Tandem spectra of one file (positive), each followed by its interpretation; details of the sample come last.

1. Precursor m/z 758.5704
184.0737 = 1.000
758.5663 = 0.146 (precursor)
86.0970 = 0.125 (C5H12N+)
59.0612 = 0.110
299.0625 = 0.109
91.0579 = 0.074
91.9320 = 0.068
88.1127 = 0.063 (C5H14N+)
125.0002 = 0.059 (C2H6O4P+)
73.0292 = 0.059 (C3H5O2+)
185.0776 = 0.041
73.0476 = 0.039
359.0292 = 0.021
167.0558 = 0.021
300.0634 = 0.020
Result: Lipid: PC 34:2 (C42H80NO8P, [M+H]+). Sum composition; the individual chains are not resolved. Eluted at 5.4 min.

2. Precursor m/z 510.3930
104.1076 = 1.000 (C5H14NO+)
510.3932 = 0.377 (precursor)
184.0738 = 0.198
86.0972 = 0.182 (C5H12N+)
71.0863 = 0.124 (C5H11+)
125.0003 = 0.093 (C2H6O4P+)
57.0708 = 0.082 (C4H9+)
85.1019 = 0.078 (C6H13+)
59.0613 = 0.069
60.0816 = 0.067 (C3H10N+)
129.0551 = 0.045
91.9297 = 0.037
105.1109 = 0.034
101.0602 = 0.033
147.0655 = 0.031
311.2577 = 0.030
111.0447 = 0.029
Result: Lipid LPC O-18:0 (C26H56NO6P, [M+H]+), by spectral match. Class: ether lysophosphatidylcholine. Eluted at 5.5 min.

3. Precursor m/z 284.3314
284.3311 = 1.000 (precursor)
57.0708 = 0.104 (C4H9+)
91.9310 = 0.103
71.0863 = 0.060 (C5H11+)
59.0612 = 0.023
154.1203 = 0.023
85.1016 = 0.013 (C6H13+)
69.0709 = 0.013 (C5H9+)
96.8861 = 0.012
217.9739 = 0.012
217.8854 = 0.012
Result: The ion is C19H42N+. Class: Organonitrogen compounds. Eluted at 5.6 min.

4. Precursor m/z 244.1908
163.1483 = 1.000 (C12H19+ (loss of CH7NO3))
83.0863 = 0.808 (C6H11+)
97.1018 = 0.767 (C7H13+)
181.1589 = 0.716 (C12H21O+ (loss of CH5NO2))
81.0706 = 0.521 (C6H9+)
69.0707 = 0.517 (C5H9+)
121.1016 = 0.362 (C9H13+)
95.0862 = 0.315 (C7H11+)
107.0861 = 0.311 (C8H11+)
55.0552 = 0.216 (C4H7+)
67.0551 = 0.197 (C5H7+)
93.0705 = 0.181 (C7H9+)
84.9604 = 0.160
162.0077 = 0.155
97.0654 = 0.154 (C6H9O+)
111.0809 = 0.143 (C7H11O+)
111.1175 = 0.131 (C8H15+)
119.0194 = 0.126
Result: The ion is C13H26NO3+. Class: Fatty Acyls. Eluted at 5.6 min.

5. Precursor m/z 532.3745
104.1076 = 1.000 (C5H14NO+)
473.3011 = 0.857 (C23H47NaO6P+ (loss of C3H9N))
532.3734 = 0.748 (precursor)
59.0613 = 0.548
86.0971 = 0.295 (C5H12N+)
474.3047 = 0.163
174.1492 = 0.101 (C9H20NO2+)
119.0861 = 0.094 (C9H11+)
146.9823 = 0.088 (C2H5NaO4P+)
156.1385 = 0.071 (C9H18NO+)
105.1111 = 0.065
98.0970 = 0.061 (C6H12N+)
91.9282 = 0.058
328.2770 = 0.031
57.0708 = 0.029
91.9344 = 0.028
102.1283 = 0.022
Result: Ion C26H56NNaO6P+, likely [M+Na]+ of C26H56NO6P; structure open. Class: Glycerophospholipids. Eluted at 5.6 min.

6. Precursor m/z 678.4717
184.0736 = 1.000
86.0971 = 0.174 (C5H12N+)
678.4710 = 0.155 (precursor)
125.0003 = 0.080 (C2H6O4P+)
59.0613 = 0.052
185.0775 = 0.051
60.0816 = 0.034
Result: The ion is C35H69NO9P+. Class: Glycerophospholipids. Eluted at 5.6 min.

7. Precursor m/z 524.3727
184.0737 = 1.000
104.1076 = 0.830 (C5H14NO+)
524.3712 = 0.455 (precursor)
86.0972 = 0.295 (C5H12N+)
59.0612 = 0.187
125.0002 = 0.142 (C2H6O4P+)
60.0817 = 0.081 (C3H10N+)
506.3600 = 0.076 (C26H53NO6P+ (loss of H2O))
185.0775 = 0.036
71.0862 = 0.026
57.0706 = 0.024
Result: Level 3: LPC 18:0 | C26H54NO7P | [M+H]+. Eluted at 5.6 min.

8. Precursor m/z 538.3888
184.0736 = 1.000
104.1076 = 0.896 (C5H14NO+)
59.0612 = 0.629
538.3809 = 0.441
86.0972 = 0.418 (C5H12N+)
88.1127 = 0.384 (C5H14N+)
73.0291 = 0.324 (C3H5O2+)
89.0604 = 0.314
57.0708 = 0.124 (C4H9+)
147.0803 = 0.119 (C10H11O+)
125.0003 = 0.075 (C2H6O4P+)
81.0703 = 0.070 (C6H9+)
60.0818 = 0.069 (C3H10N+)
85.1019 = 0.066 (C6H13+)
340.8211 = 0.066
284.8286 = 0.066
490.2905 = 0.063
312.8698 = 0.056
Result: [M+H]+ of LPC 19:0, C27H56NO7P (rule-based lipid annotation). Eluted at 5.7 min.

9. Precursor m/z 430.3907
430.3898 = 1.000 (precursor)
297.2794 = 0.556 (C19H37O2+)
174.1492 = 0.362 (C9H20NO2+)
57.0708 = 0.172 (C4H9+)
71.0863 = 0.172 (C5H11+)
98.0970 = 0.157 (C6H12N+)
156.1385 = 0.144 (C9H18NO+)
85.1019 = 0.113 (C6H13+)
95.0862 = 0.111 (C7H11+)
298.2821 = 0.098
81.0707 = 0.079 (C6H9+)
109.1016 = 0.057 (C8H13+)
83.0864 = 0.054 (C6H11+)
116.1074 = 0.047 (C6H14NO+)
69.0708 = 0.044 (C5H9+)
67.0550 = 0.035 (C5H7+)
114.0919 = 0.031 (C6H12NO+)
59.0611 = 0.029
Result: Ion C25H52NO4+, likely [M+H]+ of C25H51NO4; structure open. Class: Fatty Acyls. Eluted at 5.7 min.
Chance of each structure for C25H51NO4 [M+H]+: CCCCCCCCCCCCCCCC(=O)OC(C)CN(CC(C)O)CC(C)O (in silico) 0.19 | other 0.81

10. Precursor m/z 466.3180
105.0340 = 1.000 (C7H5O+)
305.1749 = 0.860 (C18H25O4+)
327.2529 = 0.487 (C19H35O4+)
57.0708 = 0.400 (C4H9+)
127.1122 = 0.330 (C8H15O+)
59.0612 = 0.131
91.9299 = 0.113
89.0604 = 0.102
109.1017 = 0.097 (C8H13+)
306.1790 = 0.096
421.3519 = 0.052
67.0550 = 0.052 (C5H7+)
73.0290 = 0.046 (C3H5O2+)
425.2160 = 0.040
133.0862 = 0.037
106.0377 = 0.035
320.7241 = 0.031
88.1126 = 0.029
Result: Ion C26H44NO6+, likely [M+NH4]+ of C26H40O6; structure open. Class: Benzene and substituted derivatives. Eluted at 5.9 min.
Chance of each structure for C26H40O6 [M+NH4]+: 2,3-di(octanoyloxy)propyl benzoate, CCCCCCCC(=O)OCC(COC(=O)c1ccccc1)OC(=O)CCCCCCC 0.49 | CCCCCCCC(=O)OCC(COC(=O)CCCCCCC)OC(=O)c1ccccc1 (in silico) 0.04 | other 0.47

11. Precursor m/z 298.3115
298.3111 = 1.000 (precursor)
256.2633 = 0.508 (C16H34NO+ (loss of C3H6))
91.9314 = 0.104
269.7010 = 0.081
71.0863 = 0.079 (C5H11+)
257.2645 = 0.079
57.0707 = 0.062 (C4H9+)
97.9713 = 0.049
Result: Ion C19H40NO+, likely [M+H]+ of C19H39NO; structure open. Class: Fatty Acyls. Eluted at 6.0 min.

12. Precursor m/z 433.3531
341.3055 = 1.000 (C21H41O3+ (loss of C3H8O3))
415.3423 = 0.939 (C24H47O5+ (loss of H2O))
71.0863 = 0.646 (C5H11+)
75.0450 = 0.611 (C3H7O2+)
57.0708 = 0.569 (C4H9+)
57.0344 = 0.465 (C3H5O+)
91.9313 = 0.437
85.1017 = 0.410 (C6H13+)
95.0863 = 0.378 (C7H11+)
131.0706 = 0.355 (C6H11O3+)
81.0706 = 0.289 (C6H9+)
59.0612 = 0.242
267.2688 = 0.233 (C18H35O+)
109.1017 = 0.218 (C8H13+)
416.3452 = 0.203
83.0862 = 0.181 (C6H11+)
342.3110 = 0.176
69.0706 = 0.088 (C5H9+)
Result: Ion C24H49O6+, likely [M+H]+ of C24H48O6; structure open. Class: Glycerolipids. Eluted at 6.1 min.
Chance of each structure for C24H48O6 [M+H]+: 3-(2,3-Dihydroxypropoxy)-2-hydroxypropyl stearate, CCCCCCCCCCCCCCCCCC(=O)OCC(O)COCC(O)CO 0.44 | CCCCCCCCCCCCCCCCCC(=O)OC(CO)COCC(O)CO 0.05 | [2-(2,3-dihydroxypropoxy)-3-hydroxypropyl] octadecanoate, CCCCCCCCCCCCCCCCCC(=O)OCC(CO)OCC(O)CO 0.04 | other 0.47

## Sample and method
Species: Homo sapiens
Mass spectrometer: Q-Exactive
Preparation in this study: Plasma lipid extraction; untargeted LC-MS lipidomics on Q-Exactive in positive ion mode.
This injection: material: plasma; method: positive mode LC-MS, Q-Exactive; clinical group: early-stage lung cancer
Dataset: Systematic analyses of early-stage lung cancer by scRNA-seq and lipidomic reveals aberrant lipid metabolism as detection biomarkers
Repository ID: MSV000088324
